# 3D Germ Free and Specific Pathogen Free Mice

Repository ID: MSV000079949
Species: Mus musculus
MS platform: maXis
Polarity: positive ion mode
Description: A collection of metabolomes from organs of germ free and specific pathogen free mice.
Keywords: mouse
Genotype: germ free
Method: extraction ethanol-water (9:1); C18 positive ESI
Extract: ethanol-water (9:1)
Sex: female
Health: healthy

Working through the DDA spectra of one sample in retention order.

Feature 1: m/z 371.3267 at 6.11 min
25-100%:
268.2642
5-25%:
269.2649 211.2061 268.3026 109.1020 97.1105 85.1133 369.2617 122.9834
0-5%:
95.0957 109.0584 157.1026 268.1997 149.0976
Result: Ion formula C21H43N2O3+; adduct and structure open.
Peak formulas, by exact mass: m/z 109.1020 C8H13+; m/z 211.2061 C14H27O+; m/z 268.2642 C17H34NO+

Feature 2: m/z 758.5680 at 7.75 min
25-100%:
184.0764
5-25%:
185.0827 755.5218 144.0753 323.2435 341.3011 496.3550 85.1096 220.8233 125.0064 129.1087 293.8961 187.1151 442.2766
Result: [M+H]+ of PC 34:2, C42H80NO8P.
Peak formulas, by exact mass: m/z 184.0764 C12H10NO+; m/z 496.3550 C28H51NO4P+

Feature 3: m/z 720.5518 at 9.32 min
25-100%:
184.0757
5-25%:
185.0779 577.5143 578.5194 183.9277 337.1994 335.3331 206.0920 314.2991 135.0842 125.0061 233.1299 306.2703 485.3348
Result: Ion formula C39H79NO8P+; adduct and structure open. Class: Glycerophospholipids.
Peak formulas, by exact mass: m/z 184.0757 C12H10NO+; m/z 233.1299 C11H22O3P+; m/z 337.1994 C19H29O5+

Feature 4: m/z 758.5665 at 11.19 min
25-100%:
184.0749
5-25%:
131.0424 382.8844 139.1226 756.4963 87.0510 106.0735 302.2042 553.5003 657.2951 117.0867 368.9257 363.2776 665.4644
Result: PC 34:2, C42H80NO8P, [M+H]+; phosphatidylcholine by its class-specific fragments.
Peak formulas, by exact mass: m/z 184.0749 C12H10NO+; m/z 363.2776 C22H37NO3+•
